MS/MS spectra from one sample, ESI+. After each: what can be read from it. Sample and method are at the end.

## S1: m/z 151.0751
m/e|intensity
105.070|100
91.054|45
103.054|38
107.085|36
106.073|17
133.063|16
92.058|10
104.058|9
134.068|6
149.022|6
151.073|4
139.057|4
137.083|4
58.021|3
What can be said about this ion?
Ion C9H11O2+, likely [M+H]+ of C9H10O2; structure open. Likely class: Benzene and substituted derivatives. Retention 336 s.
Ranked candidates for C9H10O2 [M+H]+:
12% 3,5-dimethylbenzoic acid, Cc1cc(C)cc(C(=O)O)c1
5% 3,4-Dimethylbenzoic acid, Cc1ccc(C(=O)O)cc1C
4% 2,4-dimethylbenzoic acid, Cc1ccc(C(=O)O)c(C)c1
79% none of these
Annotated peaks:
91.054 = C7H7+ (C2H4O2 lost)
103.054 = C8H7+ (CH4O2 lost)
105.070 = C8H9+ (CH2O2 lost)
107.085 = C8H11+ (CO2 lost)

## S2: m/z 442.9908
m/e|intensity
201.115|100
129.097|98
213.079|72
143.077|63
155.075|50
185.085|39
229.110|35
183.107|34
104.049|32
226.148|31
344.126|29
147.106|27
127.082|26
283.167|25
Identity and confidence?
Not annotated. Retention 267 s.

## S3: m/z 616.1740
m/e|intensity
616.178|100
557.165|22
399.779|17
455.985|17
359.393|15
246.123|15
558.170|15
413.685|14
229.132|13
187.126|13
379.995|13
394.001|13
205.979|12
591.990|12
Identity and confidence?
No annotation. Retention 478 s.

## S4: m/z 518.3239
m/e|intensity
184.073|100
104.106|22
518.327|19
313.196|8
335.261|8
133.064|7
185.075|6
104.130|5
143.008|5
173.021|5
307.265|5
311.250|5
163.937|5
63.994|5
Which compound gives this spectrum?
Level 3: LPC 18:3 | C26H48NO7P | [M+H]+. Retention 484 s.
Annotated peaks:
104.106 = C5H14NO+
133.064 = C9H9O+
173.021 = C3H10O6P+
184.073 = C5H15NO4P+
518.327 = precursor

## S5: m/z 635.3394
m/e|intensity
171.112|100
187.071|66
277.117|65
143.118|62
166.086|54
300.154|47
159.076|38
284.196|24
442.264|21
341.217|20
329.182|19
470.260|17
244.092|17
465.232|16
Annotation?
Ion C30H47N6O9+, likely [M+H]+ of C30H46N6O9; structure open. Retention 299 s.
Annotated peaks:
143.118 = C7H15N2O+
159.076 = C6H11N2O3+
166.086 = C9H12NO2+
171.112 = C8H15N2O2+
244.092 = C9H14N3O5+
284.196 = C14H26N3O3+
300.154 = C13H22N3O5+
329.182 = C14H25N4O5+
442.264 = C20H36N5O6+
470.260 = C21H36N5O7+

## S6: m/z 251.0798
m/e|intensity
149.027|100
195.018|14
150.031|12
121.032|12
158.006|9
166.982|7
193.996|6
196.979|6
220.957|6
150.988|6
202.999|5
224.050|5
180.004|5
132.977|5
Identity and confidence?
Not annotated. Retention 404 s.

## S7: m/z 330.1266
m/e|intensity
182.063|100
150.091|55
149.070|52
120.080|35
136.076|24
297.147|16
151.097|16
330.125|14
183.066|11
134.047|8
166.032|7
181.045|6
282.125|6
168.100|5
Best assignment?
C17H19N3O2S, [M+H]+: Ufiprazole or an isomer (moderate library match). COc1ccc2[nH]c(SCc3ncc(C)c(OC)c3C)nc2c1. Belongs to Benzimidazoles. Retention 262 s.
Annotated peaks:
136.076 = C8H10NO+
149.070 = C8H9N2O+
150.091 = C9H12NO+
166.032 = C8H8NOS+
168.100 = C9H14NO2+
182.063 = C9H12NOS+
282.125 = C16H16N3O2+ (CH4S lost)
297.147 = C17H19N3O2+•
330.125 = precursor

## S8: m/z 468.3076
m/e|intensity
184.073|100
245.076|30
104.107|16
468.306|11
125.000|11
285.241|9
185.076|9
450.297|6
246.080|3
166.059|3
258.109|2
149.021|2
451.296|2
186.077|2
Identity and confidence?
lysophosphatidylcholine; LPC 14:0; C22H46NO7P; [M+H]+. Retention 476 s.
Annotated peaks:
104.107 = C5H14NO+
125.000 = C2H6O4P+
184.073 = C5H15NO4P+
245.076 = C7H18O7P+
285.241 = C17H33O3+
450.297 = C22H45NO6P+ (H2O lost)
468.306 = precursor

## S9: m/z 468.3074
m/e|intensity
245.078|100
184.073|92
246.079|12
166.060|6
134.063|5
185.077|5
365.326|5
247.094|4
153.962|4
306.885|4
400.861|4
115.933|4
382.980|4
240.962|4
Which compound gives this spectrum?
[M+H]+ of LPC 14:0, C22H46NO7P (rule-based lipid annotation). Retention 467 s.
Annotated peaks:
184.073 = C5H15NO4P+
245.078 = C7H18O7P+
247.094 = C7H20O7P+

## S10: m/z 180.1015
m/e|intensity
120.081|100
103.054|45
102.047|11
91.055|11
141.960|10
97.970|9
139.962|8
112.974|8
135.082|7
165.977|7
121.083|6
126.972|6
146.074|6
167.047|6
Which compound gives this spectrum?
Ion C10H14NO2+, likely [M+H]+ of C10H13NO2; structure open. Retention 79 s.
Ranked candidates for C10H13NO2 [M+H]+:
11% Methyl l-phenylalaninate, COC(=O)C(N)Cc1ccccc1
89% none of these
Annotated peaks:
91.055 = C7H7+ (C3H7NO2 lost)
102.047 = C8H6+•
103.054 = C8H7+ (C2H7NO2 lost)

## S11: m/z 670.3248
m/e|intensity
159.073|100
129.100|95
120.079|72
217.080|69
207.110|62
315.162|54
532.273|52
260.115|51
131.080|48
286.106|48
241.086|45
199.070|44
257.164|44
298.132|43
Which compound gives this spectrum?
Best formula C35H40FN9O4 as [M+H]+; not identified further. Retention 216 s.
Annotated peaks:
315.162 = C17H20FN4O+

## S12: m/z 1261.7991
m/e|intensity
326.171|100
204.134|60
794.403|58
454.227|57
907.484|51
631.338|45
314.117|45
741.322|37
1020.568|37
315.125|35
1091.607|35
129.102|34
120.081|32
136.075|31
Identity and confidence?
Unknown. Retention 444 s.

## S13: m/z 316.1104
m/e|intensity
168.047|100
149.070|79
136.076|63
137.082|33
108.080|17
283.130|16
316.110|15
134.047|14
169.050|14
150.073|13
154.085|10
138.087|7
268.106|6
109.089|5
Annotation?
Omeprazole 4-desmethylthioether, C16H17N3O2S, [M+H]+, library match (level 2). SMILES COc1ccc2[nH]c(SCc3[nH]cc(C)c(=O)c3C)nc2c1. Retention 212 s.
Annotated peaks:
108.080 = C7H10N+
134.047 = C7H6N2O+•
136.076 = C8H10NO+ (piece *Cc1[nH]cc(C)c(=O)c1C)
149.070 = C8H9N2O+ (piece *c1nc2cc(OC)ccc2[nH]1)
168.047 = C8H10NOS+ (piece *SCc1[nH]cc(C)c(=O)c1C)
268.106 = C15H14N3O2+ (CH4S lost)
283.130 = C16H17N3O2+•
316.110 = precursor

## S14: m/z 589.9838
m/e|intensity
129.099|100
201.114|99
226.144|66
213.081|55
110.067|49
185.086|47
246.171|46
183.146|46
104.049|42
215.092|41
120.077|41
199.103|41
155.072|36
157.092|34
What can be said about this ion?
No annotation. Retention 267 s.

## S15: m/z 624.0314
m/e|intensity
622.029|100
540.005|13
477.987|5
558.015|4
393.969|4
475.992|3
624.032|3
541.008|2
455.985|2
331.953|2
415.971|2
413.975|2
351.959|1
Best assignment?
Not annotated. Retention 483 s.

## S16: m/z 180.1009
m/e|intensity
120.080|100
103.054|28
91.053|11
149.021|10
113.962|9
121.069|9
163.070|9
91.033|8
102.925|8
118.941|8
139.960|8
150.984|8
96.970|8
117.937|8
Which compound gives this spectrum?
Ion C10H14NO2+, likely [M+H]+ of C10H13NO2; structure open. Retention 71 s.
Ranked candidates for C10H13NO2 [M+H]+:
11% Methyl l-phenylalaninate, COC(=O)C(N)Cc1ccccc1
3% N-(1-hydroxy-2-phenylethyl)acetamide, CC(=O)NC(O)Cc1ccccc1
86% none of these
Annotated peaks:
103.054 = C8H7+ (C2H7NO2 lost)

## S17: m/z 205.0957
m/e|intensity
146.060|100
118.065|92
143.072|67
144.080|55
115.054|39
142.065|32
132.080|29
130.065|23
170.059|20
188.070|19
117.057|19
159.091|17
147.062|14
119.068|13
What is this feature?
C11H12N2O2, seen as [M+H]+. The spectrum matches Tryptophan, C(=O)(O)C(N)Cc1c[nH]c2ccccc12 (MSI level 2). (Organoheterocyclic compounds / Indoles and derivatives). Retention 40 s.
Annotated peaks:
115.054 = C9H7+ (C2H6N2O2 lost)
117.057 = C8H7N+•
118.065 = C8H8N+ (piece *c1c[nH]c2ccccc12)
130.065 = C9H8N+ indolylmethyl (quinolinium)
132.080 = C9H10N+ (piece *Cc1c[nH]c2ccccc12)
142.065 = C10H8N+ (CH5NO2 lost)
143.072 = C10H9N+•
144.080 = C10H10N+ (CH3NO2 lost)
146.060 = C9H8NO+ (C2H5NO lost)
159.091 = C10H11N2+ tryptophan immonium
170.059 = C11H8NO+ (H2O + NH3 lost)
188.070 = C11H10NO2+ (NH3 lost)

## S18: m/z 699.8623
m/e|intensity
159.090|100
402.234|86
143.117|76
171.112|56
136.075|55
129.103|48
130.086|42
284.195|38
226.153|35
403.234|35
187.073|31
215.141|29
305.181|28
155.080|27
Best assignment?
No confident match or formula. Retention 338 s.

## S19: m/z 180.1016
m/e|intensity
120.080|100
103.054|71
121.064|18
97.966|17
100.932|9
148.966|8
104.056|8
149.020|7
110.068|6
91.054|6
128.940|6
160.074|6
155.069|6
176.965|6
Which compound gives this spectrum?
Ion C10H14NO2+, likely [M+H]+ of C10H13NO2; structure open. Retention 82 s.
Ranked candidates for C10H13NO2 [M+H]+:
28% Methyl l-phenylalaninate, COC(=O)C(N)Cc1ccccc1
72% none of these
Annotated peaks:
91.054 = C7H7+ (C3H7NO2 lost)
103.054 = C8H7+ (C2H7NO2 lost)
121.064 = C8H9O+ (C2H5NO lost)

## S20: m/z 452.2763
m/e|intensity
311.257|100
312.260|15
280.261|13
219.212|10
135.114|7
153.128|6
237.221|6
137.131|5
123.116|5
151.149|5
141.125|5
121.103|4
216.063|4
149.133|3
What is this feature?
Level 3: LPE 16:1 | C21H42NO7P | [M+H]+. The chain is known only by its carbons and double bonds. Retention 479 s.
Annotated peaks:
123.116 = C9H15+
137.131 = C10H17+
216.063 = C5H15NO6P+
219.212 = C16H27+
237.221 = C16H29O+
280.261 = C18H34NO+
311.257 = C19H35O3+

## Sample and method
Organism or sample type: Homo sapiens
Mass spectrometer: maXis
Sample: method: aqueous extract, maXis; material: gastrointestinal mucosal biopsy or stool
Study: Human dataset
